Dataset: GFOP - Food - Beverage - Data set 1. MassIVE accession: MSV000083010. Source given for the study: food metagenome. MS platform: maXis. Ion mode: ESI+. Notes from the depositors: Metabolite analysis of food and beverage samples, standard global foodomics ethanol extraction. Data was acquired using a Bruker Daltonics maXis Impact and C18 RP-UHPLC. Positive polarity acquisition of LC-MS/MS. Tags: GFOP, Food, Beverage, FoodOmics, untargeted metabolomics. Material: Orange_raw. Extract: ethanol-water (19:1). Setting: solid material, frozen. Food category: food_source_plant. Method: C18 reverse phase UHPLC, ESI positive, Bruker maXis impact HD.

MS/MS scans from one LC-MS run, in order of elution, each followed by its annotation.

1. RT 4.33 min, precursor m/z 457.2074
107.086 10 (C8H11+) | 109.066 3 | 121.101 8 (C9H13+) | 127.039 3 | 133.102 100 (C10H13+) | 134.105 10 | 135.081 17 (C9H11O+) | 137.096 85 (C9H13O+) | 138.099 8 | 149.133 20 (C11H17+) | 163.148 4 | 173.133 9 (C13H17+) | 191.143 47 (C13H19O+) | 192.147 9
Annotation?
Composition C22H33O10+; not identified further. Class: Fatty Acyls. (p = 0.98)

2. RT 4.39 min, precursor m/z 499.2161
161.133 1 (C12H17+) | 201.162 1 | 251.163 2 (C13H24NaO3+) | 337.162 1 (C16H26NaO6+) | 355.175 5 | 356.174 2 | 389.145 2 | 397.190 1 | 437.217 14 (C21H34NaO8+) | 438.220 4 | 439.196 7 (C20H32NaO9+) | 440.195 2 | 481.208 2 (C22H34NaO10+) | 499.215 100 (precursor)
Best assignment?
C22H36NaO11+; most likely C22H36O11 as [M+Na]+. No structure assigned. (p = 0.99).
Candidates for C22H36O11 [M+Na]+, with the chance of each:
  CC(O)(CC(=O)O)CC(=O)OCC1OC(OC2CC3C(O)CC2(C)C3(C)C)C(O)C(O)C1O, p=0.21
  something else, p=0.79

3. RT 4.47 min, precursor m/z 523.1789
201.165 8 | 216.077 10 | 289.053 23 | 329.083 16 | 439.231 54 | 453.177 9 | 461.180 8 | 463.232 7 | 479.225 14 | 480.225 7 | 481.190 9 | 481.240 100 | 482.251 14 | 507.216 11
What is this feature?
Not annotated.

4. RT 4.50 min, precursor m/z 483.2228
109.029 13 (C6H5O2+) | 119.087 9 (C9H11+) | 127.040 34 (C6H7O3+) | 133.102 11 (C10H13+) | 145.049 15 (C6H9O4+) | 147.119 10 | 159.029 10 (C6H7O5+) | 173.133 11 (C13H17+) | 177.130 12 | 189.164 11 (C14H21+) | 201.165 12 (C15H21+) | 217.158 40 (C15H21O+) | 235.170 100 (C15H23O2+) | 236.173 16
What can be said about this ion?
Composition C24H35O10+; not identified further. (p = 0.97)

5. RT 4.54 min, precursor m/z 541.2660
85.030 12 | 103.040 18 (C4H7O3+) | 107.087 8 | 127.040 47 (C6H7O3+) | 145.048 21 | 145.100 8 | 159.119 9 | 177.056 17 (C10H9O3+) | 217.160 53 (C15H21O+) | 218.167 8 | 219.066 6 (C12H11O4+) | 235.170 100 (C15H23O2+) | 236.172 25 | 539.212 8
Identity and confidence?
C27H41O11+; most likely C27H40O11 as [M+H]+. No structure assigned. (p = 0.97)

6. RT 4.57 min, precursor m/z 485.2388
85.030 4 | 111.080 3 | 123.115 4 | 127.040 12 (C6H7O3+) | 135.116 5 (C10H15+) | 149.133 3 | 161.131 4 | 179.143 4 | 217.159 4 | 219.175 11 (C15H23O+) | 231.050 3 | 235.168 4 | 237.186 100 (C15H25O2+) | 238.188 20
Best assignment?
Composition C24H37O10+; not identified further. (p = 0.99)

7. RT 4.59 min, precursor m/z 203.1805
91.055 18 (C7H7+) | 93.071 8 (C7H9+) | 95.085 15 | 105.045 7 | 105.071 42 (C8H9+) | 107.086 12 (C8H11+) | 108.087 8 | 109.103 12 | 119.088 37 | 131.082 8 | 133.103 21 | 145.101 19 (C11H13+) | 147.116 100 (C11H15+) | 148.121 10
Identity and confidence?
Composition C15H23+; not identified further. May be an in-source fragment. (p = 0.95)

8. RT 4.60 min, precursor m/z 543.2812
103.039 5 (C4H7O3+) | 107.086 3 | 127.040 23 (C6H7O3+) | 135.118 6 (C10H15+) | 145.051 13 (C6H9O4+) | 161.134 4 | 187.061 3 | 201.165 4 (C15H21+) | 217.160 4 | 219.176 8 (C15H23O+) | 235.169 3 | 237.186 100 (C15H25O2+) | 238.189 16
Identity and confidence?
Composition C27H43O11+; not identified further. (p = 0.98)

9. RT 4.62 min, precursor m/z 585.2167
185.043 4 (C6H10NaO5+) | 371.099 3 (C16H19O10+) | 379.174 7 (C18H28NaO7+) | 415.085 4 (C15H20NaO12+) | 479.227 12 (C23H36NaO9+) | 480.232 4 | 481.207 7 | 499.216 8 (C22H36NaO11+) | 523.213 5 | 541.227 53 (C24H38NaO12+) | 542.232 12 | 543.234 5 | 583.272 17 | 585.216 100 (precursor)
Best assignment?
C25H38NaO14+; most likely C25H38O14 as [M+Na]+. No structure assigned. (p = 0.97)

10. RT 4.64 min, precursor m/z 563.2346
85.029 14 (C4H5O2+) | 97.028 8 (C5H5O2+) | 99.047 10 | 103.038 17 (C4H7O3+) | 109.029 31 (C6H5O2+) | 127.039 100 (C6H7O3+) | 135.118 23 (C10H15+) | 145.049 29 | 177.053 10 | 213.041 19 (C9H9O6+) | 231.050 29 (C9H11O7+) | 291.074 15 | 375.095 20 (C15H19O11+) | 503.270 8
Best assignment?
C25H39O14+; most likely C25H38O14 as [M+H]+. No structure assigned. (p = 0.94)

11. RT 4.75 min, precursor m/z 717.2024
127.042 4 | 329.085 6 (C12H18NaO9+) | 389.124 6 (C20H21O8+) | 410.098 8 (C20H19NaO8+•) | 411.106 45 (C20H20NaO8+) | 412.109 11 | 573.159 2 (C26H30NaO13+) | 574.173 2 | 655.206 5 | 656.211 3 | 657.180 6 (C30H34NaO15+) | 658.186 3 | 717.201 100 (precursor)
Best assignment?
C32H38NaO17+; most likely C32H38O17 as [M+Na]+. No structure assigned. (p = 0.94)

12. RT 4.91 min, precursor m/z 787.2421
111.045 3 | 127.040 3 | 145.027 3 | 159.081 3 | 177.056 100 (C10H9O3+) | 178.059 17 | 207.064 4 | 243.105 3 | 263.053 3 | 303.083 7 | 305.101 23 | 323.114 48 (C16H19O7+) | 324.117 8 | 375.048 3
Best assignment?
Composition C38H43O18+; not identified further. Class: Flavonoids. (p = 0.98)

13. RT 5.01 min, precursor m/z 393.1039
81.034 6 (C5H5O+) | 85.029 14 (C4H5O2+) | 97.029 12 (C5H5O2+) | 99.043 20 | 103.039 23 (C4H7O3+) | 109.029 38 (C6H5O2+) | 110.032 5 | 127.039 100 (C6H7O3+) | 128.040 11 | 129.018 15 | 145.049 24 (C6H9O4+) | 147.029 4 (C5H7O5+) | 213.040 5 (C9H9O6+) | 231.048 13
Annotation?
Composition C15H21O12+; not identified further. (p = 0.98)

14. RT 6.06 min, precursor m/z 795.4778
342.179 7 (C14H24N5O5+) | 444.266 9 (C28H34N3O2+) | 456.225 11 (C23H30N5O5+) | 541.308 20 (C34H41N2O4+) | 569.311 29 | 570.316 11 | 585.337 8 | 654.399 26 | 655.403 7 | 682.391 47 (C35H52N7O7+) | 683.399 24 | 767.482 21 (C40H63N8O7+) | 768.485 12 | 795.474 100 (precursor)
Annotation?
C41H63N8O8+; most likely C41H62N8O8 as [M+H]+. No structure assigned. (p = 0.99).
Candidates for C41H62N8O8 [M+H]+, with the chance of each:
  CC(C)CC1N=C(O)C(CC(C)C)N=C(O)C(CC(C)C)N=C(O)CN=C(O)CN=C(O)C(Cc2ccccc2)N=C(O)C2CCCN2C(=O)C2CCCN2C1=O, p=0.20
  CCC(C)C1N=C(O)C(CC(C)C)N=C(O)C(CC(C)C)N=C(O)CN=C(O)CN=C(O)C(Cc2ccccc2)N=C(O)C2CCCN2C(=O)C2CCCN2C1=O (in silico), p=0.05
  CCC(C)C1N=C(O)C(CC(C)C)N=C(O)CN=C(O)CN=C(O)C(Cc2ccccc2)N=C(O)C2CCCN2C(=O)C2CCCN2C(=O)C(CC(C)C)N=C1O (in silico), p=0.05
  CCC(C)C1N=C(O)CN=C(O)CN=C(O)C(Cc2ccccc2)N=C(O)C2CCCN2C(=O)C2CCCN2C(=O)C(CC(C)C)N=C(O)C(CC(C)C)N=C1O (in silico), p=0.03
  something else, p=0.67

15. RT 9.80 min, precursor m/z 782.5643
146.981 19 | 184.074 100 | 185.077 3 | 577.515 8 | 578.522 4 | 599.499 14 | 600.507 4 | 723.497 14 (C39H73NaO8P+) | 724.499 7 | 782.564 24
Identity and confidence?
Composition C42H82NNaO8P+; not identified further. (p = 0.97)
